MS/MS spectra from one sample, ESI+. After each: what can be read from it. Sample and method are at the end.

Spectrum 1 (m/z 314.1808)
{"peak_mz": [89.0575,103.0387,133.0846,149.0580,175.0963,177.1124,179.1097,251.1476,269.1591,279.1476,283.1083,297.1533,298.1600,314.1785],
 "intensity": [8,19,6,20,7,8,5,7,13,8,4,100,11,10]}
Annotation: Ion C12H28NO8+, likely [M+NH4]+ of C12H24O8; structure open. Retention time: 128 s.
Annotated peaks: m/z 103.0387 C4H7O3+ | m/z 133.0846 C6H13O3+ | m/z 177.1124 C8H17O4+ | m/z 251.1476 C11H23O6+ (CH5NO2 lost) | m/z 269.1591 C11H25O7+ (CH3NO lost) | m/z 297.1533 C12H25O8+ (NH3 lost) | m/z 314.1785 C12H28NO8+ precursor

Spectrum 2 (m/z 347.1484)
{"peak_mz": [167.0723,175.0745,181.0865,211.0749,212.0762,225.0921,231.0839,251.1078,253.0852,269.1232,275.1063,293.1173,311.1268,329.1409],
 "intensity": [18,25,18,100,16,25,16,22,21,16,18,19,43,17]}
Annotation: Ion C19H23O6+, likely [M+H]+ of C19H22O6; structure open. Retention time: 149 s.
Annotated peaks: m/z 175.0745 C11H11O2+ | m/z 181.0865 C10H13O3+ | m/z 211.0749 C14H11O2+ | m/z 225.0921 C15H13O2+ | m/z 231.0839 C10H15O6+ | m/z 251.1078 C17H15O2+ (C2H8O4 lost) | m/z 253.0852 C16H13O3+ (C3H10O3 lost) | m/z 275.1063 C19H15O2+ (H8O4 lost) | m/z 293.1173 C19H17O3+ (3 H2O lost) | m/z 311.1268 C19H19O4+ (2 H2O lost)
Chance of each structure for C19H22O6 [M+H]+: Oc1ccc2cc1-c1cc(ccc1O)CC(O)C(O)CC(O)C(O)C2: 0.31 | Oc1ccc2cc1-c1cc(ccc1O)CC(O)C(O)C(O)CC(O)C2: 0.08 | none of these: 0.61

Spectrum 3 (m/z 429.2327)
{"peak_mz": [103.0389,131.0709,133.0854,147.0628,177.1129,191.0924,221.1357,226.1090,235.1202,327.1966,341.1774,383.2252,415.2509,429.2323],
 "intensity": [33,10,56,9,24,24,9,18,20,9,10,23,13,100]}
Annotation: The ion is C18H37O11+. Retention time: 156 s.
Annotated peaks: m/z 103.0389 C4H7O3+ | m/z 131.0709 C6H11O3+ | m/z 133.0854 C6H13O3+ | m/z 177.1129 C8H17O4+ | m/z 191.0924 C8H15O5+ | m/z 341.1774 C14H29O9+ (C4H8O2 lost) | m/z 383.2252 C17H35O9+ (CH2O2 lost) | m/z 429.2323 C18H37O11+ precursor

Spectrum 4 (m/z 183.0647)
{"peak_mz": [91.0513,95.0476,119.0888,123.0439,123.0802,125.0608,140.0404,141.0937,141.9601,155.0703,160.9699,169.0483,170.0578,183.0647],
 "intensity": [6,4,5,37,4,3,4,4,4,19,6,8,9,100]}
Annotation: Ion C9H11O4+, likely [M+H]+ of C9H10O4; structure open. Retention time: 159 s.
Annotated peaks: m/z 95.0476 C6H7O+ (C3H4O3 lost) | m/z 123.0439 C7H7O2+ (C2H4O2 lost) | m/z 155.0703 C8H11O3+ (CO lost) | m/z 169.0483 C8H9O4+ (CH2 lost) | m/z 183.0647 C9H11O4+ precursor
Chance of each structure for C9H10O4 [M+H]+: Syringaldehyde, COc1cc(C=O)cc(OC)c1O: 0.19 | 1,6-dioxaspiro[4.4]nona-2,8-dien-4-yl acetate, CC(=O)OC1C=COC12C=CCO2: 0.04 | COC(=O)C12C=CC(C=CC1)OO2: 0.04 | none of these: 0.73

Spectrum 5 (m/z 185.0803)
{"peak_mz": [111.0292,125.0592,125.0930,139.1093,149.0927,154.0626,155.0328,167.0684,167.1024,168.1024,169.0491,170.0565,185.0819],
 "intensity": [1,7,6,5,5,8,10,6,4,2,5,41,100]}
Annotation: Ion C9H13O4+, likely [M+H]+ of C9H12O4; structure open. Retention time: 161 s.
Annotated peaks: m/z 125.0592 C7H9O2+ (C2H4O2 lost) | m/z 155.0328 C7H7O4+ (C2H6 lost) | m/z 169.0491 C8H9O4+ (CH4 lost) | m/z 185.0819 C9H13O4+ precursor
Chance of each structure for C9H12O4 [M+H]+: 2,3,4-trimethoxyphenol, COc1ccc(O)c(OC)c1OC: 0.12 | ubiquinol-0, COc1c(O)cc(C)c(O)c1OC: 0.11 | 3,4,5-Trimethoxyphenol, COc1cc(O)cc(OC)c1OC: 0.05 | 2,3,5-trimethoxyphenol, COc1cc(O)c(OC)c(OC)c1: 0.04 | none of these: 0.68

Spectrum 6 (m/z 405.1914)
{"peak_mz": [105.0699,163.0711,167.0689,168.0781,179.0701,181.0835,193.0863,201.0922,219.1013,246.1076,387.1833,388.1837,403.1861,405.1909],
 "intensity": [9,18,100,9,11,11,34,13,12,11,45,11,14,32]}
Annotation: Ion C22H29O7+, likely [M+H]+ of C22H28O7; structure open. Retention time: 182 s.
Annotated peaks: m/z 105.0699 C8H9+ | m/z 167.0689 C9H11O3+ | m/z 179.0701 C10H11O3+ | m/z 193.0863 C11H13O3+ | m/z 219.1013 C13H15O3+
Chance of each structure: COc1cc(CCC(=O)CC(O)CCc2cc(OC)c(O)c(OC)c2)ccc1O as [M+H]+: 0.07 | COc1cc(CC2COCC2Cc2cc(OC)c(O)c(OC)c2)cc(OC)c1O as [M+H]+ (in silico): 0.05 | 5,5'-Dimethoxysecoisolariciresinol, COc1cc(CC(CO)C(CO)Cc2cc(OC)c(O)c(OC)c2)cc(OC)c1O as [M+H-H2O]+: 0.04 | none of these: 0.84

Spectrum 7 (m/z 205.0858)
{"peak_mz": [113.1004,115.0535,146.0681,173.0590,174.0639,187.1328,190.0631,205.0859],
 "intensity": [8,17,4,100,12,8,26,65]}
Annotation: The ion is C12H13O3+. Retention time: 218 s.
Annotated peaks: m/z 115.0535 C9H7+ (C3H6O3 lost) | m/z 173.0590 C11H9O2+ (CH4O lost) | m/z 205.0859 C12H13O3+ precursor

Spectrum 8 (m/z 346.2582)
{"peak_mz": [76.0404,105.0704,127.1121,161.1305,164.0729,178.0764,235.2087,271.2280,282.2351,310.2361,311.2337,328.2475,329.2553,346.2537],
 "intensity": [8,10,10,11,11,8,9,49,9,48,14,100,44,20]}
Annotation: The ion is C18H36NO5+. Retention time: 264 s.
Annotated peaks: m/z 76.0404 C2H6NO2+ | m/z 105.0704 C8H9+ | m/z 127.1121 C8H15O+ | m/z 271.2280 C16H31O3+ (C2H5NO2 lost) | m/z 310.2361 C18H32NO3+ (2 H2O lost) | m/z 328.2475 C18H34NO4+ (H2O lost)
Chance of each structure for C18H35NO5 [M+H]+: Broussonetine C, O=C(CCCO)CCCCCCCCCC1NC(CO)C(O)C1O: 0.14 | Broussonetine D, O=C(CCCCO)CCCCCCCCC1NC(CO)C(O)C1O: 0.11 | none of these: 0.75

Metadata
Sample origin: Homo sapiens
Acquired on: maXis
Preparation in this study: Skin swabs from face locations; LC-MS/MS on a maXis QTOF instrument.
This injection: time: day 1, 4 hours after first use; treatment: Colgate facial cleanser; material: facial skin swab
Data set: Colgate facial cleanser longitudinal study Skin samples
Keywords: Facial cleanser, skin, temporal
